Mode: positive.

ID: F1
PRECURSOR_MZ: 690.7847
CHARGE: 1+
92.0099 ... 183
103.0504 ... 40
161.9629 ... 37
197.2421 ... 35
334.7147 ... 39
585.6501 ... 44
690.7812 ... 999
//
Not annotated. tR 1423 s. Collision energy 30.

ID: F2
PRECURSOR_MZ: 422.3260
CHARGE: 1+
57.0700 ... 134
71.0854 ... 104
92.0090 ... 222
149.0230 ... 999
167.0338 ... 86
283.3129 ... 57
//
Likely formula C25H40O4 ([M+NH4]+, ion C25H44NO4+). tR 1423 s. Collision energy 30.

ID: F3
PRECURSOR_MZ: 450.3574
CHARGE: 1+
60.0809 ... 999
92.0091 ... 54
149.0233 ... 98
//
Composition C27H48NO4+; not identified further. tR 1424 s. Collision energy 30.

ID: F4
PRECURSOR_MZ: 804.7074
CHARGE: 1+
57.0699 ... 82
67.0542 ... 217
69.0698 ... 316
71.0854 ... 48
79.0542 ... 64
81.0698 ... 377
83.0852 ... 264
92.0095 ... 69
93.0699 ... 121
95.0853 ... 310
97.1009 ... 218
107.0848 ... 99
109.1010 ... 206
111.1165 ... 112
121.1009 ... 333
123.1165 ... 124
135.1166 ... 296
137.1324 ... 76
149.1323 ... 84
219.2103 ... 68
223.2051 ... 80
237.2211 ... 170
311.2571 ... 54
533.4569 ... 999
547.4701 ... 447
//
triacylglycerol; TG 47:3; C50H90O6; [M+NH4]+. Only the total of carbons and double bonds is known. tR 1424 s. Collision energy 30.

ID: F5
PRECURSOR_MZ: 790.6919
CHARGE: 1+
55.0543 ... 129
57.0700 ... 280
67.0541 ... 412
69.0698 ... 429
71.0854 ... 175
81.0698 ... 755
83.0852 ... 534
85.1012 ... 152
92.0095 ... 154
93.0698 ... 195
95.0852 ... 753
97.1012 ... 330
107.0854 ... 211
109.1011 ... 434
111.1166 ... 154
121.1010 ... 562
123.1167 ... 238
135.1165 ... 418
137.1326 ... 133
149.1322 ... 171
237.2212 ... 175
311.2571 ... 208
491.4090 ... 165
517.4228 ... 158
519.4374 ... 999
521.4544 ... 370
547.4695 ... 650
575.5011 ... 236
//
[M+NH4]+ of TG 46:3, C49H88O6 (rule-based lipid annotation). tR 1425 s. Collision energy 30.

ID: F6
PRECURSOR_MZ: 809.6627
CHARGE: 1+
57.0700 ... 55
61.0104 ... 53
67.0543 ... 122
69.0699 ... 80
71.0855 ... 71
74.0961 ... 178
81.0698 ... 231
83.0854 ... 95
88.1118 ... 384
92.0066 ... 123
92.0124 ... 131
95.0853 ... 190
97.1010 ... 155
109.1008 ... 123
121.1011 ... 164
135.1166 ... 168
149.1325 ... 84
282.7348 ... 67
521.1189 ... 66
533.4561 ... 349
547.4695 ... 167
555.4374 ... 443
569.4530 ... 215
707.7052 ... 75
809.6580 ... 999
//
Tentative composition C50H90NaO6+. tR 1425 s. Collision energy 30.

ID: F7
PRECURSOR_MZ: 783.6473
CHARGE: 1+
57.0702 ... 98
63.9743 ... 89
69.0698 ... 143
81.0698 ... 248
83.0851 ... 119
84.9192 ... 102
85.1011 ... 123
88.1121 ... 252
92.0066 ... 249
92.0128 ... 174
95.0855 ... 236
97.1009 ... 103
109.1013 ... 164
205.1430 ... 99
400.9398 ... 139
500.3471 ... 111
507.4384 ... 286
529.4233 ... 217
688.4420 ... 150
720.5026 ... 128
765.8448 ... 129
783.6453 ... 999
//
Tentative composition C48H88NaO6+. tR 1425 s. Collision energy 30.

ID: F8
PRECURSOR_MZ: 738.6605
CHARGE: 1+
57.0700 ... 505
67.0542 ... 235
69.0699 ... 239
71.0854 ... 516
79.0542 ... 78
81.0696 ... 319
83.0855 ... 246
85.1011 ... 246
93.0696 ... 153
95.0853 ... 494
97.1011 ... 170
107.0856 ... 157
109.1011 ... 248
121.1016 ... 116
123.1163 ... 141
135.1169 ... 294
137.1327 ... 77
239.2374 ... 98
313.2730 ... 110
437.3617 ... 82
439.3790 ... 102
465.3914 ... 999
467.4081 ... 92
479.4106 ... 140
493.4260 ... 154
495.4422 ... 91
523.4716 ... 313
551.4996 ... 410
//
Level 3: TG 42:1 | C45H84O6 | [M+NH4]+. Sum composition; the individual chains are not resolved. tR 1426 s. Collision energy 30.

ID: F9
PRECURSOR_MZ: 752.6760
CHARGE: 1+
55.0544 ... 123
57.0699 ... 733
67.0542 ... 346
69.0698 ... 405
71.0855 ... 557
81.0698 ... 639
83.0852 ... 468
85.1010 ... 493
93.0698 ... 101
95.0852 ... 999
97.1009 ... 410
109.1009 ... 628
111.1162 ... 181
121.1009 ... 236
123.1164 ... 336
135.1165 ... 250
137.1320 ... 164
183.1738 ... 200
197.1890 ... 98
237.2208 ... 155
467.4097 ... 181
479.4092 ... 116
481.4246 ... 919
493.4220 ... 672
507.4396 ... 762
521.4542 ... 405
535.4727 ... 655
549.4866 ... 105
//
[M+NH4]+ of TG 43:1, C46H86O6 (rule-based lipid annotation). tR 1426 s. Collision energy 30.

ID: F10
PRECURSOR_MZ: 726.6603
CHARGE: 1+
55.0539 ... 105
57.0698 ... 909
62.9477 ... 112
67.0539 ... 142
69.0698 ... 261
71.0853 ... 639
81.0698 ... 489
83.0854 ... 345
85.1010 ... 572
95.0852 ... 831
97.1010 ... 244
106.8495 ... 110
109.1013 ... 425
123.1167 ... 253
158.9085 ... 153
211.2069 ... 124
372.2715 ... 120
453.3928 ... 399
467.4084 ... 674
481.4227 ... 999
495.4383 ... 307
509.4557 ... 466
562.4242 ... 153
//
triacylglycerol; TG 41:0; C44H84O6; [M+NH4]+. tR 1428 s. Collision energy 30.

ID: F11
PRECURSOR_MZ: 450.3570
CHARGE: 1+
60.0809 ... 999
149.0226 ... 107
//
Composition C27H48NO4+; not identified further. tR 1431 s. Collision energy 30.

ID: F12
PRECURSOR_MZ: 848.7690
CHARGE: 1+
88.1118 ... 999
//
Composition C53H102NO6+; not identified further. tR 1432 s. Collision energy 30.

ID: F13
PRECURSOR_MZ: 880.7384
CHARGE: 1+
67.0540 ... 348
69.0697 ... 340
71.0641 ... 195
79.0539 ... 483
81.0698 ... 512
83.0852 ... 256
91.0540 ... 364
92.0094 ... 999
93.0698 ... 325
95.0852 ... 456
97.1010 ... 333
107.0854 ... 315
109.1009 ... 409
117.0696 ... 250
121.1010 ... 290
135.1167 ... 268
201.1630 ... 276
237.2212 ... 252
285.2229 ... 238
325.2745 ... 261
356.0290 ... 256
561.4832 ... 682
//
Tentative composition C56H98NO6+. tR 1433 s. Collision energy 30.

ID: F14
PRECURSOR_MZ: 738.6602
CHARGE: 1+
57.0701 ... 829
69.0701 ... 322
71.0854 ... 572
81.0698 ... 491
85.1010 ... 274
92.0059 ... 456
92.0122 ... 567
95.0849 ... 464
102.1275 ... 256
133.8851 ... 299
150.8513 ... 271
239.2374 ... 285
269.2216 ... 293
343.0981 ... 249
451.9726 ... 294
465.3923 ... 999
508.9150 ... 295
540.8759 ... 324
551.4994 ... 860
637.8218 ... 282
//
Composition C45H88NO6+; not identified further. tR 1433 s. Collision energy 30.

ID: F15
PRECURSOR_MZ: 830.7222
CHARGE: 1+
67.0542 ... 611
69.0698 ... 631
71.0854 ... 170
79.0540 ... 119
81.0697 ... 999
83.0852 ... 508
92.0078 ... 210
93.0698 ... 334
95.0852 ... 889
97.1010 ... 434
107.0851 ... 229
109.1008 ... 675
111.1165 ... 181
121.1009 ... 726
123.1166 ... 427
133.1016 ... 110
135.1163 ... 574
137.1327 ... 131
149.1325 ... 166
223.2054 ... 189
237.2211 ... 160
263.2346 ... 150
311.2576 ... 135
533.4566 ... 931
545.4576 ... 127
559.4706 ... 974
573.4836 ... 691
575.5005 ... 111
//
Lipid: TG 49:4 (C52H92O6, [M+NH4]+). tR 1434 s. Collision energy 30.

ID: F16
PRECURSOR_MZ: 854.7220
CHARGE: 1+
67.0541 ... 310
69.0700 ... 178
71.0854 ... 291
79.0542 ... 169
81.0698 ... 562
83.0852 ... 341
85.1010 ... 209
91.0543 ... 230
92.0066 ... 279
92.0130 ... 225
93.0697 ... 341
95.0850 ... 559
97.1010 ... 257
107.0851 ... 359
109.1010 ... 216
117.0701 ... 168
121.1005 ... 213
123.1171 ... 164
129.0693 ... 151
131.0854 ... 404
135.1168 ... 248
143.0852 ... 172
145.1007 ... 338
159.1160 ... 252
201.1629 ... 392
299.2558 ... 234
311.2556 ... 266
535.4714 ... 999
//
Composition C54H96NO6+; not identified further. tR 1434 s. Collision energy 30.

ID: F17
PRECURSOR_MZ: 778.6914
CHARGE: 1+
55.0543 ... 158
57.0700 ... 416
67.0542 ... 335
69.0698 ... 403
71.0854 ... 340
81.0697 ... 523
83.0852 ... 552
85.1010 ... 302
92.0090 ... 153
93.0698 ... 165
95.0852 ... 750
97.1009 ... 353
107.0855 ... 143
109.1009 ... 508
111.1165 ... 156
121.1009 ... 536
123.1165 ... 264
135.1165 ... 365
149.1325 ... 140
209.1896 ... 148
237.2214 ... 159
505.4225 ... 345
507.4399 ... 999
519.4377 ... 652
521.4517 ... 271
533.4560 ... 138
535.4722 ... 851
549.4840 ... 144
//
Lipid: TG 45:2 (C48H88O6, [M+NH4]+). tR 1435 s. Collision energy 30.

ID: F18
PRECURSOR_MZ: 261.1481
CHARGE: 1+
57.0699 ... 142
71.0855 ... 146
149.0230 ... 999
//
Composition C16H21O3+; not identified further. tR 1437 s. Collision energy 30.

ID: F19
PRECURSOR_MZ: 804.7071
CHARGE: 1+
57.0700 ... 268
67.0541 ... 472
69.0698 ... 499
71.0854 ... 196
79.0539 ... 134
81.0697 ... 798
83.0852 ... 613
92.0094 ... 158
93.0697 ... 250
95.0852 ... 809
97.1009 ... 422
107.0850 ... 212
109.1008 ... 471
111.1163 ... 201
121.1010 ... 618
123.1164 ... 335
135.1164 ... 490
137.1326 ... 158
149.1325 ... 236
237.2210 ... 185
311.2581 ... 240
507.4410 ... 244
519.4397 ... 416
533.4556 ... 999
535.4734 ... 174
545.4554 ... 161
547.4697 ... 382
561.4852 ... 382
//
triacylglycerol; TG 47:3; C50H90O6; [M+NH4]+. tR 1438 s. Collision energy 30.

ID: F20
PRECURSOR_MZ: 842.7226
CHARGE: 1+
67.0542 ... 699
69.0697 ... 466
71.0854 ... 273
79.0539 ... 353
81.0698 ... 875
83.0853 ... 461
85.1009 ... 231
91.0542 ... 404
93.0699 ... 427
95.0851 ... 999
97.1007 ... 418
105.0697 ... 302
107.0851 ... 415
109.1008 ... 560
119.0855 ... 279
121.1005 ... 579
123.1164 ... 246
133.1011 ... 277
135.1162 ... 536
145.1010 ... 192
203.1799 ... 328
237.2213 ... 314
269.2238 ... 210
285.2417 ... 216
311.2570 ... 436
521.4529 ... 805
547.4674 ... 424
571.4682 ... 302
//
[M+NH4]+ of TG 50:5, C53H92O6 (rule-based lipid annotation). Sum composition; the individual chains are not resolved. tR 1438 s. Collision energy 30.

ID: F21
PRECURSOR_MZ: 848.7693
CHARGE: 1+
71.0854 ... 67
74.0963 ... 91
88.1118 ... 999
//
Composition C53H102NO6+; not identified further. tR 1439 s. Collision energy 30.

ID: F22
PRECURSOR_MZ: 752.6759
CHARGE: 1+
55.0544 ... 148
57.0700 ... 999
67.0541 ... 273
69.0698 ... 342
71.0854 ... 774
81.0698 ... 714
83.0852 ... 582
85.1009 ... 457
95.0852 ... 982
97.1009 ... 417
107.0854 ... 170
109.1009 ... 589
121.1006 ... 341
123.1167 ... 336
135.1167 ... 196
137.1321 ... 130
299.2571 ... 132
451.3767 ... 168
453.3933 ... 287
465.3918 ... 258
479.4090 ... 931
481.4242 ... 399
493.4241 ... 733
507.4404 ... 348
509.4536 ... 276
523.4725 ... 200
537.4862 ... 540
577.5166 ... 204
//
Lipid: TG 43:1 (C46H86O6, [M+NH4]+). Sum composition; the individual chains are not resolved. tR 1440 s. Collision energy 30.

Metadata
Sample origin: Mus musculus
Mass spectrometer: Thermo Q Exactive Orbitrap
Genotype: wild type
Treatment: odd-chain fatty acid mix (FA 15:0, FA 17:0)
Time: 96 h
Dose: 100 uM
Strain: 3T3-L1
Material: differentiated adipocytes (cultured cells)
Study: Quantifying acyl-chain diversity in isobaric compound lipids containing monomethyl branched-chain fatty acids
